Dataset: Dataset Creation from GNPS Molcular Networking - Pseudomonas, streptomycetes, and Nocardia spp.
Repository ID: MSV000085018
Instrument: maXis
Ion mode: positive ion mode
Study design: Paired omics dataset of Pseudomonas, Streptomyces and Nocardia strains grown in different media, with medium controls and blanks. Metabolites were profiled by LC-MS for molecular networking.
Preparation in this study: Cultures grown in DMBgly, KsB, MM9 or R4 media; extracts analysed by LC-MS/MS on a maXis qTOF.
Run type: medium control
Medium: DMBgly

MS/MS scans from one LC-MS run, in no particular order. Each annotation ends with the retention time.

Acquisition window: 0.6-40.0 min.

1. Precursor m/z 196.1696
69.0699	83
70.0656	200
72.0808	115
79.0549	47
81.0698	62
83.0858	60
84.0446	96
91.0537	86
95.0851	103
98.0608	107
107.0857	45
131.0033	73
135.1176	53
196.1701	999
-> The ion is C12H22NO+. RT = 17.2 min.
Peak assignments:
- 196.1701: C12H22NO+ (precursor)
- 135.1176: C10H15+
- 107.0857: C8H11+
- 98.0608: C5H8NO+
- 95.0851: C7H11+
- 91.0537: C7H7+
- 84.0446: C4H6NO+
- 83.0858: C6H11+
- 81.0698: C6H9+
- 79.0549: C6H7+
- 72.0808: C4H10N+
- 70.0656: C4H8N+
- 69.0699: C5H9+

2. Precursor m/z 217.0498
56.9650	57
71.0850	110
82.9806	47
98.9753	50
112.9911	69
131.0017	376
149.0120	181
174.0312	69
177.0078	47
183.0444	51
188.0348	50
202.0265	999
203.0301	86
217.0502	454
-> The ion is C12H9O4+. RT = 17.2 min.
Possible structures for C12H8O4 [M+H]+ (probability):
- Bergapten, COc1c2ccoc2cc2oc(=O)ccc12: 26%
- methoxsalen, COc1c2occc2cc2ccc(=O)oc12: 7%
- Isobergaptene, COc1cc2occc2c2oc(=O)ccc12: 4%
- 4-methoxyfuro[2,3-g]isochromen-5-one, COc1c2ccoc2cc2ccoc(=O)c12: 3%
- something else: 60%
Peak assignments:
- 217.0502: C12H9O4+ (precursor)
- 202.0265: C11H6O4+•

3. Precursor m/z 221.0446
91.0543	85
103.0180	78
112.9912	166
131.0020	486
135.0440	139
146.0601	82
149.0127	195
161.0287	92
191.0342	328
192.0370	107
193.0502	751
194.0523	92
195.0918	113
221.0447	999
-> The ion is C11H9O5+. RT = 16.9 min.
Peak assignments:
- 221.0447: C11H9O5+ (precursor)
- 193.0502: C10H9O4+
- 191.0342: C10H7O4+
- 135.0440: C8H7O2+
- 91.0543: C7H7+

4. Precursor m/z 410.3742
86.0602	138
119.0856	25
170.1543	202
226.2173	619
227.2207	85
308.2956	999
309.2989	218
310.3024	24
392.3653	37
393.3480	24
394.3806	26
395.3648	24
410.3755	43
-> Ion C24H48N3O2+, likely [M+H]+ of C24H47N3O2; structure open. RT = 20.1 min.
Peak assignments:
- 410.3755: C24H48N3O2+ (precursor)
- 308.2956: C20H38NO+
- 226.2173: C14H28NO+
- 170.1543: C10H20NO+
- 86.0602: C4H8NO+

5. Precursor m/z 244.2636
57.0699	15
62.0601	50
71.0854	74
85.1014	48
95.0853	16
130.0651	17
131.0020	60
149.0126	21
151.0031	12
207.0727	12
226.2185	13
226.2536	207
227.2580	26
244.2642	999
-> Ion C15H34NO+, likely [M+H]+ of C15H33NO; structure open. RT = 17.0 min.
Peak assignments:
- 244.2642: C15H34NO+ (precursor)
- 226.2536: C15H32N+
- 95.0853: C7H11+
- 85.1014: C6H13+
- 71.0854: C5H11+
- 62.0601: C2H8NO+
- 57.0699: C4H9+

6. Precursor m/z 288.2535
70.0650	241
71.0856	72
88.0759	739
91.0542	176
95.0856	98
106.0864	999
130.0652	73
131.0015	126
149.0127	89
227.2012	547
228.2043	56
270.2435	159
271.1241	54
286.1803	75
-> [M+H]+ of C16H33NO3. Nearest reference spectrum Lauryl diethanolamide, CCCCCCCCCCCC(=O)N(CCO)CCO; the fit is partial, so an isomer is as likely. The spectrum does not place double bonds or branches. RT = 19.9 min.
Peak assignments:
- 270.2435: C16H32NO2+
- 227.2012: C14H27O2+
- 106.0864: C4H12NO2+
- 95.0856: C7H11+
- 88.0759: C4H10NO+
- 71.0856: C5H11+
- 70.0650: C4H8N+

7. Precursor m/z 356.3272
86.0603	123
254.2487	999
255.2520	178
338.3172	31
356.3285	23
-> Ion C20H42N3O2+, likely [M+H]+ of C20H41N3O2; structure open. RT = 17.2 min.
Peak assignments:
- 356.3285: C20H42N3O2+ (precursor)
- 254.2487: C16H32NO+
- 86.0603: C4H8NO+

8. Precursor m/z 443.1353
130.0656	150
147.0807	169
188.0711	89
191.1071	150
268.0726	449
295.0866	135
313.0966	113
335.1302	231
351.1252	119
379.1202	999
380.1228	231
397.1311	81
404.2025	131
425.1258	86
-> Ion C24H19N4O5+, likely [M+H]+ of C24H18N4O5; structure open. RT = 17.4 min.
Peak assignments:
- 425.1258: C24H17N4O4+
- 397.1311: C23H17N4O3+
- 379.1202: C23H15N4O2+
- 351.1252: C22H15N4O+
- 335.1302: C22H15N4+
- 313.0966: C20H13N2O2+
- 295.0866: C20H11N2O+
- 268.0726: C14H10N3O3+
- 188.0711: C11H10NO2+
- 147.0807: C10H11O+
- 130.0656: C9H8N+

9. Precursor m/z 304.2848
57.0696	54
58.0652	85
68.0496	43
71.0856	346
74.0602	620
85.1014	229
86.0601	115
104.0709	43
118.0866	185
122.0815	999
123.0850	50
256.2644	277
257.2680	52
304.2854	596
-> The ion is C17H38NO3+. RT = 16.9 min.
Peak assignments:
- 304.2854: C17H38NO3+ (precursor)
- 256.2644: C16H34NO+
- 122.0815: C4H12NO3+
- 118.0866: C5H12NO2+
- 104.0709: C4H10NO2+
- 86.0601: C4H8NO+
- 85.1014: C6H13+
- 74.0602: C3H8NO+
- 71.0856: C5H11+
- 68.0496: C4H6N+
- 58.0652: C3H8N+
- 57.0696: C4H9+

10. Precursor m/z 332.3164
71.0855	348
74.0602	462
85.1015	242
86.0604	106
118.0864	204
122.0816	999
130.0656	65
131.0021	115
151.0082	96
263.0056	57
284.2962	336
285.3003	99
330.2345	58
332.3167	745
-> Best ion formula, uncertain: C19H42NO3+. RT = 19.1 min.
Peak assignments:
- 332.3167: C19H42NO3+ (precursor)
- 284.2962: C18H38NO+
- 122.0816: C4H12NO3+
- 118.0864: C5H12NO2+
- 86.0604: C4H8NO+
- 85.1015: C6H13+
- 74.0602: C3H8NO+
- 71.0855: C5H11+

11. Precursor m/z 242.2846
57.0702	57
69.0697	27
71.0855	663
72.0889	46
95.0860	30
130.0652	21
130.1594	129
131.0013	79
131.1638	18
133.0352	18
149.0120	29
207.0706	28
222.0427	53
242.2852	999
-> The ion is C16H36N+. RT = 17.8 min.
Peak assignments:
- 242.2852: C16H36N+ (precursor)
- 130.1594: C8H20N+
- 71.0855: C5H11+
- 69.0697: C5H9+
- 57.0702: C4H9+

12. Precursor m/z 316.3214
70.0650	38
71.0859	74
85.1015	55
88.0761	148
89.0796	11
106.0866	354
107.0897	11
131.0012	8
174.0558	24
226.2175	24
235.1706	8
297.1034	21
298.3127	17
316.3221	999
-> The ion is C19H42NO2+. RT = 18.6 min.
Peak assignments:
- 316.3221: C19H42NO2+ (precursor)
- 85.1015: C6H13+
- 71.0859: C5H11+

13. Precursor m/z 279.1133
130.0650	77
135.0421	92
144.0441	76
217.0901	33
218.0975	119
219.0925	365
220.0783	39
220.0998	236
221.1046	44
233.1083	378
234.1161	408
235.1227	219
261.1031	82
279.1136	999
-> Best ion formula, uncertain: C17H15N2O2+. RT = 17.9 min.
Peak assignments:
- 279.1136: C17H15N2O2+ (precursor)
- 261.1031: C17H13N2O+
- 235.1227: C16H15N2+
- 234.1161: C16H14N2+•
- 233.1083: C16H13N2+
- 220.0998: C15H12N2+•
- 219.0925: C15H11N2+
- 218.0975: C16H12N+
- 144.0441: C9H6NO+
- 130.0650: C9H8N+

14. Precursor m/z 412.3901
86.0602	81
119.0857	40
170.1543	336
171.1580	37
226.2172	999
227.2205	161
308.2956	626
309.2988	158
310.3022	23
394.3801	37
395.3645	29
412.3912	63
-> Ion C24H50N3O2+, likely [M+H]+ of C24H49N3O2; structure open. RT = 20.0 min.
Peak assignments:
- 412.3912: C24H50N3O2+ (precursor)
- 308.2956: C20H38NO+
- 226.2172: C14H28NO+
- 170.1543: C10H20NO+
- 119.0857: C9H11+
- 86.0602: C4H8NO+

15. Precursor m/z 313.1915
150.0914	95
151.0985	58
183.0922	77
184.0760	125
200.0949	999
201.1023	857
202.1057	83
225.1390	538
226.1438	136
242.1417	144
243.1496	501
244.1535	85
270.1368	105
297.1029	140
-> The ion is C19H25N2O2+. RT = 19.9 min.
Peak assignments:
- 270.1368: C16H18N2O2+•
- 243.1496: C15H19N2O+
- 242.1417: C15H18N2O+•
- 225.1390: C15H17N2+
- 201.1023: C12H13N2O+
- 200.0949: C12H12N2O+•
- 184.0760: C12H10NO+
- 183.0922: C12H11N2+
- 150.0914: C9H12NO+

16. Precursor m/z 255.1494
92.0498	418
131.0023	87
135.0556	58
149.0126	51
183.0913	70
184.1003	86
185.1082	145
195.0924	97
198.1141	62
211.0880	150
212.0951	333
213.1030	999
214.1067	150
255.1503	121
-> The ion is C16H19N2O+. RT = 19.4 min.
Peak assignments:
- 255.1503: C16H19N2O+ (precursor)
- 213.1030: C13H13N2O+
- 212.0951: C13H12N2O+•
- 211.0880: C13H11N2O+
- 195.0924: C13H11N2+
- 185.1082: C12H13N2+
- 183.0913: C12H11N2+
- 135.0556: C7H7N2O+
- 92.0498: C6H6N+

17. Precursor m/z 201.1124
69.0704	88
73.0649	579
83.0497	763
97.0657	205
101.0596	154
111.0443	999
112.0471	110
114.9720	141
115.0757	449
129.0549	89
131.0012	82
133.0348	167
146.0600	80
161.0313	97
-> The ion is C10H17O4+. RT = 19.3 min.
Peak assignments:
- 129.0549: C6H9O3+
- 115.0757: C6H11O2+
- 111.0443: C6H7O2+
- 101.0596: C5H9O2+
- 97.0657: C6H9O+
- 83.0497: C5H7O+
- 73.0649: C4H9O+
- 69.0704: C5H9+

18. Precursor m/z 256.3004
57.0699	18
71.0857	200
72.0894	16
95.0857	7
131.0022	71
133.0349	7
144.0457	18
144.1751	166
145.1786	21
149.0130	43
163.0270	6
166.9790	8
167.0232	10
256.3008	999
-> The ion is C17H38N+. Class: Organonitrogen compounds. RT = 18.0 min.
Peak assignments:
- 256.3008: C17H38N+ (precursor)
- 144.1751: C9H22N+
- 71.0857: C5H11+
- 57.0699: C4H9+

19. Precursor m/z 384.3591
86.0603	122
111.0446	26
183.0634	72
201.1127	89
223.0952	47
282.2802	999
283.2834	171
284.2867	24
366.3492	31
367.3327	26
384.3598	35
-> Ion C22H46N3O2+, likely [M+H]+ of C22H45N3O2; structure open. RT = 19.4 min.
Possible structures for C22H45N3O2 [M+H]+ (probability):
- CCCCCCCCCCCCCCCC(=O)NCCNCCNC(C)=O (in silico): 23%
- something else: 77%
Peak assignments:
- 384.3598: C22H46N3O2+ (precursor)
- 282.2802: C18H36NO+
- 86.0603: C4H8NO+

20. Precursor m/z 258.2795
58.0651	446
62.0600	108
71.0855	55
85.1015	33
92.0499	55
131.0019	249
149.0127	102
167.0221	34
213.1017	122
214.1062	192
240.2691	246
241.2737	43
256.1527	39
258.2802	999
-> The ion is C16H36NO+. RT = 19.7 min.
Peak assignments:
- 258.2802: C16H36NO+ (precursor)
- 240.2691: C16H34N+
- 85.1015: C6H13+
- 71.0855: C5H11+
- 62.0600: C2H8NO+
- 58.0651: C3H8N+

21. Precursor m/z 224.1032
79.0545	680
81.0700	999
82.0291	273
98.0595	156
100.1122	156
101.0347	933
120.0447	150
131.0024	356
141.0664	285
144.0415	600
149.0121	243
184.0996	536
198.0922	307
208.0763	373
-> The ion is C10H14N3O3+. RT = 18.0 min.
Peak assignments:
- 144.0415: C4H6N3O3+
- 141.0664: C6H9N2O2+
- 120.0447: C7H6NO+
- 101.0347: C3H5N2O2+
- 98.0595: C5H8NO+
- 82.0291: C4H4NO+
- 81.0700: C6H9+
- 79.0545: C6H7+

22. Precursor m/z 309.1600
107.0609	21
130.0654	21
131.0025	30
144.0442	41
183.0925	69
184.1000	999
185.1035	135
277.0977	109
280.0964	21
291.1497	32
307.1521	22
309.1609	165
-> Ion C19H21N2O2+, likely [M+H]+ of C19H20N2O2; structure open. RT = 18.0 min.
Peak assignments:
- 309.1609: C19H21N2O2+ (precursor)
- 184.1000: C12H12N2+•
- 183.0925: C12H11N2+
- 144.0442: C9H6NO+

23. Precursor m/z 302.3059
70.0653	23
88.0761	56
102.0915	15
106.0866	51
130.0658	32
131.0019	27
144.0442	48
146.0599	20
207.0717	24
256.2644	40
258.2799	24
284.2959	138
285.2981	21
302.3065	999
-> The ion is C18H40NO2+. RT = 18.0 min.
Peak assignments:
- 302.3065: C18H40NO2+ (precursor)
- 284.2959: C18H38NO+
- 258.2799: C16H36NO+
- 256.2644: C16H34NO+

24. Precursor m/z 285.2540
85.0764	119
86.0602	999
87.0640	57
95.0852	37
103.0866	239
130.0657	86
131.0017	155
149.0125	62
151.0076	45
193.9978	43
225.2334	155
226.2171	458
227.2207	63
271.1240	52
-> Ion C16H33N2O2+, likely [M+H]+ of C16H32N2O2; structure open. RT = 20.2 min.
Possible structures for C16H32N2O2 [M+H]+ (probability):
- CCCCCCCCCCCC(=O)NCCNC(C)=O (in silico): 12%
- something else: 88%
Peak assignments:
- 226.2171: C14H28NO+
- 225.2334: C14H29N2+
- 103.0866: C4H11N2O+
- 86.0602: C4H8NO+
- 85.0764: C4H9N2+

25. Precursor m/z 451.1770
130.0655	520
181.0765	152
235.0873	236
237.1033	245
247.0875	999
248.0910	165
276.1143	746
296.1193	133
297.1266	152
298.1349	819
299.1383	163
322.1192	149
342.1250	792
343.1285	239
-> Ion C27H23N4O3+, likely [M+H]+ of C27H22N4O3; structure open. RT = 19.7 min.
Peak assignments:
- 342.1250: C21H16N3O2+
- 322.1192: C18H16N3O3+
- 298.1349: C20H16N3+
- 297.1266: C20H15N3+•
- 296.1193: C20H14N3+
- 276.1143: C17H14N3O+
- 247.0875: C16H11N2O+
- 237.1033: C15H13N2O+
- 235.0873: C15H11N2O+
- 181.0765: C12H9N2+
- 130.0655: C9H8N+

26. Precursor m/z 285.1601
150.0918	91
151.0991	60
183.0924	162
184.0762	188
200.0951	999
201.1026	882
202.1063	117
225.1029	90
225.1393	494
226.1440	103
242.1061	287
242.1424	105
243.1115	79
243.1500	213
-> Ion C17H21N2O2+, likely [M+H]+ of C17H20N2O2; structure open. RT = 17.5 min.
Peak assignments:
- 243.1500: C15H19N2O+
- 242.1424: C15H18N2O+•
- 242.1061: C14H14N2O2+•
- 225.1393: C15H17N2+
- 225.1029: C14H13N2O+
- 201.1026: C12H13N2O+
- 200.0951: C12H12N2O+•
- 184.0762: C12H10NO+
- 183.0924: C12H11N2+
- 150.0918: C9H12NO+

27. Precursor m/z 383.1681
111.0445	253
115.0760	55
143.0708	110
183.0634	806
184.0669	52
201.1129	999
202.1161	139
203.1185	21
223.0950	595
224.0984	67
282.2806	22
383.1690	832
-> Ion C17H28NaO8+, likely [M+Na]+ of C17H28O8; structure open. RT = 19.2 min.
Peak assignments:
- 383.1690: C17H28NaO8+ (precursor)
- 223.0950: C10H16NaO4+
- 201.1129: C10H17O4+
- 183.0634: C7H12NaO4+
- 143.0708: C7H11O3+
- 115.0760: C6H11O2+
- 111.0445: C6H7O2+
